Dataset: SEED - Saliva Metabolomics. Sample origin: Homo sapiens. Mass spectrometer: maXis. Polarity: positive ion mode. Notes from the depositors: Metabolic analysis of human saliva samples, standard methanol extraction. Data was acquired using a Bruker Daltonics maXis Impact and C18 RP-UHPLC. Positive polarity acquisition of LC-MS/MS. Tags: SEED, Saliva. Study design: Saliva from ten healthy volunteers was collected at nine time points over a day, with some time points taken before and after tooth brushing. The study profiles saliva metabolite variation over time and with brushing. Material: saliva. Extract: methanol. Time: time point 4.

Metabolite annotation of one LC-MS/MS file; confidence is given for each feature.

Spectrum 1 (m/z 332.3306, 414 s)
91.0543: 74 C7H7+ | 92.0590: 13 | 149.0594: 5 | 240.2679: 100 C16H34N+ | 241.2717: 7 | 330.3255: 7 | 332.3304: 89
Annotation: The ion is C23H42N+. Estimated probability 1.00.

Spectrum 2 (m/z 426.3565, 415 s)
85.0285: 75 C4H5O2+ | 93.0703: 4 C7H9+ | 113.0008: 3 | 129.0768: 3 | 144.1015: 21 C7H14NO2+ | 153.1261: 3 | 255.1565: 4 | 264.2690: 6 C18H34N+ | 265.2563: 3 | 283.1904: 4 C16H27O4+ | 309.2720: 4 | 367.2845: 8 C22H39O4+ | 417.3101: 4 | 426.3554: 100 C25H48NO4+ precursor
Annotation: Fragments are those of a acylcarnitine. Mass fits CAR 18:1, C25H47NO4, as [M+H]+.

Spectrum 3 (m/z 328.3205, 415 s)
84.0894: 4 | 91.0548: 8 C7H7+ | 104.0721: 17 | 240.2682: 21 C16H34N+ | 266.2825: 16 C18H36N+ | 267.2832: 4 | 268.3056: 4 | 284.2964: 6 C18H38NO+ | 310.3119: 8 C20H40NO+ | 328.3196: 100 C20H42NO2+ precursor
Annotation: The ion is C20H42NO2+. Estimated probability 0.99.

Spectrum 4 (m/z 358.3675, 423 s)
70.0638: 1 | 85.1009: 1 C6H13+ | 88.0759: 3 | 91.0564: 1 | 106.0858: 7 | 136.9314: 1 | 154.9391: 1 | 266.2859: 1 | 314.3409: 2 C20H44NO+ | 324.3278: 1 C21H42NO+ | 325.3282: 2 | 340.3571: 10 C22H46NO+ | 341.3586: 3 | 342.3583: 1 | 356.2721: 1 | 358.3665: 100 C22H48NO2+ precursor
Annotation: The ion is C22H48NO2+. Estimated probability 1.00.

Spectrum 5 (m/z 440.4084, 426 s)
85.0655: 4 C5H9O+ | 102.0914: 13 C5H12NO+ | 123.1172: 5 C9H15+ | 283.2628: 71 C18H35O2+ | 284.2666: 16 | 300.2889: 13 C18H38NO2+ | 301.2924: 5 | 340.3205: 100 C21H42NO2+ | 341.3233: 31 | 440.4078: 58 C27H54NO3+ precursor
Annotation: Likely formula C27H53NO3 ([M+H]+, ion C27H54NO3+). Estimated probability 0.97.
Candidates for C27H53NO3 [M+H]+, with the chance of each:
  0.21 CCCCCCCCCCCCCCCC(=O)OCCN1C(C)(C)CC(O)CC1(C)C (in silico)
  0.79 something else

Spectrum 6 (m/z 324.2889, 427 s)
82.0651: 7 C5H8N+ | 252.2676: 13 C17H34N+ | 264.2678: 100 C18H34N+ | 265.2715: 15
Annotation: The ion is C20H38NO2+. Estimated probability 1.00.

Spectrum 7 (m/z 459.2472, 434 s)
120.9661: 8 | 135.1131: 5 | 149.1319: 5 C11H17+ | 195.0011: 31 | 339.2894: 78 C19H40NaO3+ | 340.2911: 22 | 379.2800: 5 C21H40NaO4+ | 425.3098: 5 | 441.2386: 13 C21H39NaO6P+ | 442.2399: 5 | 457.3483: 16 | 459.2479: 100 C21H41NaO7P+ precursor
Annotation: Likely formula C21H41O7P ([M+Na]+, ion C21H41NaO7P+). Estimated probability 0.98.

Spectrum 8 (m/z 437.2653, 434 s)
95.0868: 13 C7H11+ | 97.1006: 11 C7H13+ | 98.9844: 54 H4O4P+ | 107.0848: 6 C8H11+ | 109.1011: 13 C8H13+ | 121.1011: 21 C9H13+ | 123.1162: 6 C9H15+ | 135.1175: 12 C10H15+ | 137.1331: 5 C10H17+ | 155.0098: 84 C3H8O5P+ | 173.0233: 8 | 184.0730: 8 | 247.2424: 10 C18H31+ | 265.2533: 11 C18H33O+ | 335.3407: 7 | 339.2888: 100 C21H39O3+ | 340.2935: 27 | 435.3937: 25
Annotation: C21H41O7P, [M+H]+: LPA 18:1 or an isomer (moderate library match).

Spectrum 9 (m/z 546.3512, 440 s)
86.0960: 6 C5H12N+ | 104.1069: 27 C5H14NO+ | 146.9811: 8 C2H5NaO4P+ | 184.0728: 100 | 341.3069: 12 C21H41O3+ | 479.2375: 5 | 487.2797: 82 C23H45NaO7P+ | 488.2838: 15 | 546.3517: 12 C26H54NNaO7P+ precursor
Annotation: The ion is C26H54NNaO7P+. Class: Glycerophospholipids. Estimated probability 1.00.

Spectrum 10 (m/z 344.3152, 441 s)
67.0558: 5 | 81.0711: 7 C6H9+ | 83.0876: 7 | 95.0888: 5 | 109.1027: 8 C8H13+ | 254.2835: 23 C17H36N+ | 266.2841: 100 C18H36N+ | 267.2894: 14 | 284.2935: 56 C18H38NO+ | 285.2968: 13 | 308.2926: 8 | 326.3044: 36 C20H40NO2+ | 327.3080: 6
Annotation: Lipid Cer 20:0;O2 (C20H41NO3, [M+H]+); chains and positions are not fixed. Estimated probability 0.93.

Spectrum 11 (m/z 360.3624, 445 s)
91.0548: 65 C7H7+ | 92.0571: 5 | 268.3000: 90 C18H38N+ | 269.3029: 18 | 360.3615: 100 C25H46N+ precursor
Annotation: [M]+ of C25H46N: Cetalkonium, CCCCCCCCCCCCCCCC[N+](C)(C)Cc1ccccc1, or an isomer much like it. Estimated probability 0.97.
Candidates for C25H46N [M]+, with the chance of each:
  0.97 Cetalkonium, CCCCCCCCCCCCCCCC[N+](C)(C)Cc1ccccc1
  0.03 something else

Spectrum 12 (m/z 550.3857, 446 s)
104.1073: 18 C5H14NO+ | 125.0000: 5 C2H6O4P+ | 184.0734: 100 C5H15NO4P+ | 185.0770: 7 | 532.3752: 5 C28H55NO6P+ | 550.3858: 22 C28H57NO7P+ precursor
Annotation: Lipid: LPC 20:1 (C28H56NO7P, [M+H]+).

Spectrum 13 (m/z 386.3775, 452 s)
91.0544: 32 C7H7+ | 92.0574: 4 | 294.3161: 61 C20H40N+ | 295.3184: 15 | 386.3769: 100 C27H48N+ precursor
Annotation: The ion is C27H48N+. Class: Benzene and substituted derivatives. Estimated probability 1.00.
Candidates, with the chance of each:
  0.47 benzyl-dimethyl-[(Z)-octadec-9-enyl]azanium, CCCCCCCCC=CCCCCCCCC[N+](C)(C)Cc1ccccc1 as [M]+
  0.05 N-benzylicos-11-en-1-amine, CCCCCCCCC=CCCCCCCCCCCNCc1ccccc1 as [M+H]+
  0.48 something else

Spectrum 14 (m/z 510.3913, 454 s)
86.0967: 10 C5H12N+ | 104.1071: 100 C5H14NO+ | 105.1101: 5 | 124.9997: 18 C2H6O4P+ | 166.0658: 7 | 184.0732: 64 C5H15NO4P+ | 510.3919: 49 C26H57NO6P+ precursor
Annotation: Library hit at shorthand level: LPC O-18:0 | C26H56NO6P | [M+H]+.

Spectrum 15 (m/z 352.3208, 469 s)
75.0283: 8 | 95.0892: 4 | 280.3000: 14 C19H38N+ | 292.2993: 100 C20H38N+ | 293.3026: 20
Annotation: The ion is C22H42NO2+. Estimated probability 0.97.

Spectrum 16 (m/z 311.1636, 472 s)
135.0441: 52 C8H7O2+ methylenedioxybenzyl or methoxybenzoyl | 136.0474: 5 | 146.0726: 5 | 161.0958: 100 C11H13O+ from *C(=O)c1ccc(C(C)(C)C)cc1 | 162.0994: 10 | 177.0550: 6 C10H9O3+ from *C(=O)CC(=O)c1ccc(OC)cc1 | 311.1635: 13 C20H23O3+ precursor
Annotation: Neutral formula C20H22O3 ([M+H]+); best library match Avobenzone, SMILES COc1ccc(C(=O)CC(=O)c2ccc(C(C)(C)C)cc2)cc1.

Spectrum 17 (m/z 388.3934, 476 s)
91.0546: 58 C7H7+ | 92.0580: 4 | 296.3312: 82 C20H42N+ | 297.3346: 17 | 388.3930: 100 C27H50N+ precursor
Annotation: [M]+ of C27H50N: N-Benzyldimethylstearyl ammonium, CCCCCCCCCCCCCCCCCC[N+](C)(C)Cc1ccccc1, or an isomer much like it. Estimated probability 0.96.
Candidates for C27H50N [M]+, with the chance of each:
  0.96 N-Benzyldimethylstearyl ammonium, CCCCCCCCCCCCCCCCCC[N+](C)(C)Cc1ccccc1
  0.04 something else

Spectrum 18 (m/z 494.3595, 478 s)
155.0101: 7 C3H8O5P+ | 322.3466: 100 C22H44N+ | 323.3493: 31 | 340.3574: 24 C22H46NO+ | 341.3615: 8 | 420.3204: 4 | 476.3521: 6 C25H51NO5P+ | 494.3586: 12 C25H53NO6P+ precursor
Annotation: Lipid LPE O-20:1 (C25H52NO6P, [M+H]+), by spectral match.

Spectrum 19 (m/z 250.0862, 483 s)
104.0487: 6 | 105.0341: 17 C7H5O+ | 129.0338: 8 | 176.0612: 20 | 177.0695: 58 C14H9+ | 178.0752: 21 | 179.0789: 6 | 203.0730: 58 | 204.0807: 100 C15H10N+ | 205.0784: 18 | 206.0957: 4 | 232.0750: 57 C16H10NO+
Annotation: Formula C16H11NO2, ion [M+H]+. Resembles 2-Cyano-3,3-diphenylacrylic acid (N#CC(C(=O)O)=C(c1ccccc1)c1ccccc1) but not peak for peak; possibly an isomer.

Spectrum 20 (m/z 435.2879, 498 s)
113.0002: 61 CH6O4P+ | 169.0258: 100 C4H10O5P+ | 170.0300: 7 | 184.0732: 19 | 264.2697: 5 | 265.2742: 6 | 391.3155: 12
Annotation: Likely formula C22H43O6P ([M+H]+, ion C22H44O6P+). Estimated probability 0.91.
Candidates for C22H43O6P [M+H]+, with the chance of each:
  0.15 CCCCCCCCC=CCCCCCCC=COCC(O)COP(=O)(O)OC (in silico)
  0.85 something else

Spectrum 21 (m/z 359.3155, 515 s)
67.0547: 10 C5H7+ | 69.0705: 6 C5H9+ | 71.0861: 26 C5H11+ | 81.0708: 25 C6H9+ | 83.0859: 26 C6H11+ | 85.1016: 25 C6H13+ | 95.0857: 100 C7H11+ | 96.0887: 6 | 97.1022: 21 C7H13+ | 103.0746: 5 C5H11O2+ | 109.1009: 49 C8H13+ | 111.1169: 5 C8H15+ | 123.1170: 19 C9H15+ | 137.1320: 6 C10H17+ | 267.2634: 11 | 285.2763: 9 | 341.3033: 37 C21H41O3+ | 342.3020: 5
Annotation: [M+H]+ of C21H42O4. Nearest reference: MG 18:0; the fit is partial.

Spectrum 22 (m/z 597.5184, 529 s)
70.0658: 10 C4H8N+ | 115.0869: 100 C5H11N2O+ | 116.0709: 17 C5H10NO2+ | 116.0890: 6 | 133.0970: 9 C5H13N2O2+ | 159.0766: 6 C6H11N2O3+ | 209.1899: 13 C14H25O+ | 305.2585: 15 C19H33N2O+ | 323.2690: 45 C19H35N2O2+ | 324.2564: 29 | 325.2570: 6 | 341.2796: 38 C19H37N2O3+ | 342.2812: 9 | 359.2903: 8 C19H39N2O4+ | 371.3263: 10 C21H43N2O3+ | 597.5187: 32 C35H69N2O5+ precursor
Annotation: Likely formula C35H68N2O5 ([M+H]+, ion C35H69N2O5+). Estimated probability 1.00.
Candidates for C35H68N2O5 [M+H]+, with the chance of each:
  0.19 CCCCCCCCCCCCCCCC(=O)OC(CCCCCCCCCCC)CC(=O)NC(CCCN)C(=O)O (in silico)
  0.04 CCCCCCCCCCCCCCCC(=O)OC(CCCCCC)CCCCCCC(=O)NC(CCCN)C(=O)O
  0.03 CCCCCCCCCCCCCCCC(=O)NCCCC(NC(=O)CC(O)CCCCCCCCCCC)C(=O)O (in silico)
  0.74 something else

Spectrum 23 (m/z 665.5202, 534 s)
311.2943: 4 C20H39O2+ | 312.2902: 8 C19H38NO2+ | 506.4967: 8 C33H64NO2+ | 522.4878: 11 C33H64NO3+ | 523.4784: 9 | 524.5030: 100 C33H66NO3+ | 525.5065: 40 | 526.5123: 5
Annotation: Likely formula C35H73N2O7P ([M+H]+, ion C35H74N2O7P+). Estimated probability 0.97.

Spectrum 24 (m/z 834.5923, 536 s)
184.0729: 7 | 224.2373: 9 C15H30N+ | 236.2375: 100 C16H30N+ | 237.2409: 17 | 252.2695: 6 C17H34N+ | 254.2477: 15 C16H32NO+ | 264.2690: 75 C18H34N+ | 265.2721: 15 | 282.2794: 12 C18H36NO+ | 462.4664: 6 C31H60NO+ | 474.4663: 17 C32H60NO+ | 475.4691: 6 | 476.4792: 4 | 492.4770: 81 C32H62NO2+ | 493.4800: 29 | 494.4824: 6 | 816.5800: 15 C44H82NO12+ | 817.5838: 7
Annotation: Likely formula C44H83NO13 ([M+H]+, ion C44H84NO13+). Class: Sphingolipids. Estimated probability 0.98.

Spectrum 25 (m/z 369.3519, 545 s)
81.0708: 14 C6H9+ | 95.0860: 46 C7H11+ | 105.0706: 29 C8H9+ | 107.0856: 18 C8H11+ | 109.1018: 51 C8H13+ | 119.0863: 31 C9H11+ | 121.1009: 23 C9H13+ | 133.1015: 36 C10H13+ | 135.1172: 52 C10H15+ | 147.1166: 100 C11H15+ | 149.1320: 26 C11H17+ | 159.1182: 17 C12H15+ | 161.1328: 88 C12H17+ | 175.1481: 38 C13H19+ | 189.1655: 19 C14H21+ | 201.1648: 15 C15H21+ | 215.1802: 25 C16H23+ | 369.3513: 57 C27H45+ precursor
Annotation: The ion is C27H45+. Estimated probability 1.00.

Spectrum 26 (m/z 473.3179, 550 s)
249.0679: 33 C13H14O3P+ | 305.1307: 62 C17H22O3P+ | 306.1350: 12 | 361.1930: 100 C21H30O3P+ | 362.1967: 25 | 417.2542: 16 C25H38O3P+ | 418.2583: 6
Annotation: Likely formula C29H45O3P ([M+H]+, ion C29H46O3P+). Class: Benzene and substituted derivatives. Estimated probability 0.94.
Candidates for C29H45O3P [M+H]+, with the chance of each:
  0.25 CC(C)(C)c1ccc(OP(C)(=O)Oc2ccc(C(C)(C)C)cc2C(C)(C)C)c(C(C)(C)C)c1
  0.14 bis(2,4-ditert-butylphenyl) methyl phosphite, COP(Oc1ccc(C(C)(C)C)cc1C(C)(C)C)Oc1ccc(C(C)(C)C)cc1C(C)(C)C
  0.11 Cc1cc(C(C)(C)C)c(OP(O)Oc2ccc(C(C)(C)C)cc2C(C)(C)C)c(C(C)(C)C)c1
  0.50 something else

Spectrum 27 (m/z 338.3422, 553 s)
69.0706: 46 C5H9+ | 81.0705: 42 C6H9+ | 83.0862: 100 C6H11+ | 93.0705: 58 C7H9+ | 95.0860: 76 C7H11+ | 97.0654: 47 C6H9O+ | 97.1017: 92 C7H13+ | 100.0761: 57 C5H10NO+ | 107.0858: 58 C8H11+ | 109.1016: 50 C8H13+ | 111.0807: 51 C7H11O+ | 114.0917: 56 C6H12NO+ | 121.1014: 76 C9H13+ | 125.0965: 45 C8H13O+ | 128.1072: 41 C7H14NO+ | 135.1169: 87 C10H15+ | 149.1325: 64 C11H17+ | 338.3416: 68 C22H44NO+ precursor
Annotation: The ion is C22H44NO+. Estimated probability 1.00.

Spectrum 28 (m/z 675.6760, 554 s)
97.1015: 6 C7H13+ | 111.1172: 5 C8H15+ | 135.1172: 5 C10H15+ | 149.1328: 5 C11H17+ | 303.3052: 16 C22H39+ | 304.3091: 4 | 321.3154: 27 C22H41O+ | 322.3187: 7 | 338.3416: 100 C22H44NO+ | 339.3452: 28
Annotation: The ion is C44H87N2O2+. Estimated probability 0.99.

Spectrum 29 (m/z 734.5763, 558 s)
184.0735: 6 | 252.2685: 4 C17H34N+ | 264.2693: 24 C18H34N+ | 265.2549: 10 C18H33O+ | 272.2584: 9 C16H34NO2+ | 282.2794: 65 C18H36NO+ | 283.2828: 14 | 300.2897: 27 C18H38NO2+ | 301.2924: 7 | 314.2690: 5 C18H36NO3+ | 518.4915: 5 | 536.5021: 21 C34H66NO3+ | 537.5066: 8 | 554.5135: 100 C34H68NO4+ | 555.5164: 44 | 556.5208: 6 | 572.5239: 39 C34H70NO5+ | 573.5267: 18
Annotation: Likely formula C40H79NO10 ([M+H]+, ion C40H80NO10+). Class: Sphingolipids. Estimated probability 0.97.
